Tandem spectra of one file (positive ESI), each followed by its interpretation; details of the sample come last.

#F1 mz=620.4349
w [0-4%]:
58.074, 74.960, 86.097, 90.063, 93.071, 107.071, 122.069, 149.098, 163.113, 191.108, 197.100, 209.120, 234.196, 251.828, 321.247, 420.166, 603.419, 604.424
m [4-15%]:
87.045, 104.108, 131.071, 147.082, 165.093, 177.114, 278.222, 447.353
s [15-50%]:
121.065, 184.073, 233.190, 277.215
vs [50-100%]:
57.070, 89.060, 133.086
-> Precursor ion composition C32H62NO10+; no structure assigned. Retention 313 s.
Peaks:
  277.215 C18H29O2+
  233.190 C16H25O+
  133.086 C6H13O3+
  131.071 C6H11O3+
  121.065 C8H9O+
  104.108 C5H14NO+
  89.060 C4H9O2+
  87.045 C4H7O2+
  57.070 C4H9+

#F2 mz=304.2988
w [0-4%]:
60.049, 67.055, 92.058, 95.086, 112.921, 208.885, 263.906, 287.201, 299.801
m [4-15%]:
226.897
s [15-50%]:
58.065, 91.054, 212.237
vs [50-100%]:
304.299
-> [M]+ of C21H38N: Benzododecinium, CCCCCCCCCCCC[N+](C)(C)Cc1ccccc1, or an isomer much like it. Estimated probability 0.94. Retention 297 s.
Peaks:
  304.299 precursor
  212.237 C14H30N+
  95.086 C7H11+
  91.054 C7H7+
  58.065 C3H8N+
Chance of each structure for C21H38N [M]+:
  Benzododecinium, CCCCCCCCCCCC[N+](C)(C)Cc1ccccc1 0.94
  not listed 0.06

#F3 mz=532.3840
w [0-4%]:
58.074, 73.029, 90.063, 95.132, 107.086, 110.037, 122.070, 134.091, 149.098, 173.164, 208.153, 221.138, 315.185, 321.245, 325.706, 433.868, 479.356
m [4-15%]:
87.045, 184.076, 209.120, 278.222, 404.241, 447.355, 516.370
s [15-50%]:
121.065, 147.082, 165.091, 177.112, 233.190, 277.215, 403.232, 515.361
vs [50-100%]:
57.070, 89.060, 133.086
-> Likely formula C28H50O8 ([M+NH4]+, ion C28H54NO8+). Estimated probability 0.97. Retention 314 s.
Peaks:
  515.361 C28H51O8+
  403.232 C20H35O8+
  277.215 C18H29O2+
  233.190 C16H25O+
  184.076 C12H10NO+
  165.091 C10H13O2+
  121.065 C8H9O+
  87.045 C4H7O2+
  57.070 C4H9+
Chance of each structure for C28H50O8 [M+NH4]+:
  CC(C)(C)CC(C)(C)c1ccc(OCCOCCOCCOCCOCCOCCOCCO)cc1 0.53
  not listed 0.47

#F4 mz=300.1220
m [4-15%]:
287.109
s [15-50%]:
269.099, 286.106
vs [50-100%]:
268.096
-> Likely formula C17H17NO4 ([M+H]+, ion C17H18NO4+). Estimated probability 0.99. Retention 252 s.
Peaks:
  286.106 C16H16NO4+
  268.096 C16H14NO3+
Chance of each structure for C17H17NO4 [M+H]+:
  COC(=O)c1cc2cc3c4c(c2oc1=O)CCCN4CCC3 (in silico) 0.20
  not listed 0.80

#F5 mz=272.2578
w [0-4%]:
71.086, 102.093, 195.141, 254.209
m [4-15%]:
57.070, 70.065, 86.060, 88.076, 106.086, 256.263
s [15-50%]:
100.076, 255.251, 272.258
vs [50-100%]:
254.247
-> Likely formula C16H33NO2 ([M+H]+, ion C16H34NO2+). Estimated probability 0.79. Retention 254 s.
Peaks:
  272.258 precursor
  254.247 C16H32NO+
  106.086 C4H12NO2+
  100.076 C5H10NO+
  88.076 C4H10NO+
  86.060 C4H8NO+
  70.065 C4H8N+
  57.070 C4H9+
Chance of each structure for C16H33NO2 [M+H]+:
  CCCCCCCCCCCCN1CCOC(O)C1 (in silico) 0.11
  not listed 0.89

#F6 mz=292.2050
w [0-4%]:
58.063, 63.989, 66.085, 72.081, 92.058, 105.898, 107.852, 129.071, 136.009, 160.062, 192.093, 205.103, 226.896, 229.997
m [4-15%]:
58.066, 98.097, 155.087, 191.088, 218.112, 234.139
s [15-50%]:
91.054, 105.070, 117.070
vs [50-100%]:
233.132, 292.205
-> Likely formula C21H25N ([M+H]+, ion C21H26N+). Estimated probability 0.97. Retention 221 s.
Peaks:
  292.205 precursor
  233.132 C18H17+
  205.103 C16H13+
  129.071 C10H9+
  117.070 C9H9+
  105.070 C8H9+
  98.097 C6H12N+
  91.054 C7H7+
  72.081 C4H10N+
  58.066 C3H8N+
Chance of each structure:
  CCN(C)CCC=C1c2ccccc2CCc2ccccc21 as [M+H]+ 0.44
  CC(C)NCCC=C1c2ccccc2CCc2ccccc21 as [M+H]+ 0.17
  C[N+](C)(C)CCC=C1c2ccccc2CCc2ccccc21 as [M]+ 0.06
  not listed 0.33

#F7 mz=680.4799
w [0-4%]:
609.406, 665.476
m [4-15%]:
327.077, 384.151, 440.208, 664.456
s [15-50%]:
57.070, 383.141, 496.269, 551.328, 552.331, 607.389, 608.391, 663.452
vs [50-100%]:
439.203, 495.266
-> Composition C42H67NO4P+; not identified further. Estimated probability 0.94. Retention 435 s.
Peaks:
  663.452 C42H64O4P+
  608.391 C37H55NO4P+
  607.389 C38H56O4P+
  551.328 C34H48O4P+
  495.266 C30H40O4P+
  439.203 C26H32O4P+
  383.141 C22H24O4P+
  327.077 C18H16O4P+
  57.070 C4H9+

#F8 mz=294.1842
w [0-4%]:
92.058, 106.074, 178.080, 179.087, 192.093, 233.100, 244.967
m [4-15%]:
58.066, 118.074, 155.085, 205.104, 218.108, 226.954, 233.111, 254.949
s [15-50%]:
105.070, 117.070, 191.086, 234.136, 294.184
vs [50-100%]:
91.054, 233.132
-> Composition C20H24NO+; not identified further. Estimated probability 1.00. Retention 218 s.
Peaks:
  294.184 precursor
  233.132 C18H17+
  191.086 C15H11+
  155.085 C12H11+
  117.070 C9H9+
  105.070 C8H9+
  91.054 C7H7+
  58.066 C3H8N+

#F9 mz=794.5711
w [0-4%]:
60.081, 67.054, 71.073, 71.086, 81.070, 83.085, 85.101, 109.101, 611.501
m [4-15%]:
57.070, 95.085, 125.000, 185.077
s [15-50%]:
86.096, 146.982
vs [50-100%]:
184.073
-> Best ion formula, uncertain: C45H81NO8P+. Retention 352 s.
Peaks:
  184.073 C5H15NO4P+
  125.000 C2H6O4P+
  95.085 C7H11+
  86.096 C5H12N+
  57.070 C4H9+

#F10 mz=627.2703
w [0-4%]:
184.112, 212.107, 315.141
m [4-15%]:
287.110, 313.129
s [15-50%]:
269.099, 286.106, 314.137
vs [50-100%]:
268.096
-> Composition C36H39N2O8+; not identified further. Class: Coumarins and derivatives. Estimated probability 0.99. Retention 277 s.
Peaks:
  314.137 C18H20NO4+
  313.129 C15H21O7+
  286.106 C16H16NO4+
  268.096 C16H14NO3+
Chance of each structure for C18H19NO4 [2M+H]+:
  Coumarin 314, CCOC(=O)c1cc2cc3c4c(c2oc1=O)CCCN4CCC3 0.30
  not listed 0.70

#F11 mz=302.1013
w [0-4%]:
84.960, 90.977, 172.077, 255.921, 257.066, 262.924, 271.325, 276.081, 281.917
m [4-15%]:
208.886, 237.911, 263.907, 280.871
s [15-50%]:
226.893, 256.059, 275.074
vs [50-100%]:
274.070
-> Likely formula C16H15NO5 ([M+H]+, ion C16H16NO5+). Estimated probability 0.93. Retention 238 s.
Peaks:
  274.070 C14H12NO5+
  256.059 C14H10NO4+
Chance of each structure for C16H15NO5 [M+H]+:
  CCOC(=O)c1cn2c3c(cc(OC)cc3c1=O)C(=O)CC2 0.13
  CCOC(=O)c1cn2c(cc1=O)-c1cc(O)c(O)cc1CC2 0.12
  not listed 0.75

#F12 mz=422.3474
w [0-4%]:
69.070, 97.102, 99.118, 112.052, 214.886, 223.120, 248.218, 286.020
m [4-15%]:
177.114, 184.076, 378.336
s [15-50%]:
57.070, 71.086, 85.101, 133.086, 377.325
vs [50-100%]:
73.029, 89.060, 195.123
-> Likely formula C22H44O6 ([M+NH4]+, ion C22H48NO6+). Class: Carboxylic acids and derivatives. Estimated probability 0.93. Retention 340 s.
Peaks:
  377.325 C21H45O5+
  195.123 C8H19O5+
  85.101 C6H13+
  73.029 C3H5O2+
  71.086 C5H11+
  57.070 C4H9+
Chance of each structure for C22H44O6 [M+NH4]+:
  CCCCCCCCCCCCCOCCOCCOCCOCCOC=O (in silico) 0.20
  not listed 0.80

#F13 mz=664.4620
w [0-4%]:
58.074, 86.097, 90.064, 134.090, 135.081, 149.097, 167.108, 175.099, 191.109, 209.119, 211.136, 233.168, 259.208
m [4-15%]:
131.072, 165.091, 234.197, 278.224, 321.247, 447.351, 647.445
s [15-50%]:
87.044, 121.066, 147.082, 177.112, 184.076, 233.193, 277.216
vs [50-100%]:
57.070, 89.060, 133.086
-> Level 4: C34H66NO11+. Retention 313 s.
Peaks:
  277.216 C18H29O2+
  184.076 C12H10NO+
  177.112 C8H17O4+
  165.091 C10H13O2+
  133.086 C6H13O3+
  121.066 C8H9O+
  89.060 C4H9O2+
  87.044 C4H7O2+
  57.070 C4H9+

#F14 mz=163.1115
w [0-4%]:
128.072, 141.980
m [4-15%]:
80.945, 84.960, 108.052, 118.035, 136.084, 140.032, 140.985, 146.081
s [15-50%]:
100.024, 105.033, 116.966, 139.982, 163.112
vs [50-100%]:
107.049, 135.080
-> Composition C11H15O+; not identified further. Estimated probability 0.99. Retention 221 s.
Peaks:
  163.112 precursor
  135.080 C9H11O+
  107.049 C7H7O+
  105.033 C7H5O+

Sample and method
Mass spectrometer: Q Exactive
Preparation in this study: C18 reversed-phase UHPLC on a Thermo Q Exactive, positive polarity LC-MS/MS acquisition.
Run type: standard
Method: C18 RP-UHPLC, positive mode, Q Exactive
Title: ONR HumanStudy
Tags: Sleep
Repository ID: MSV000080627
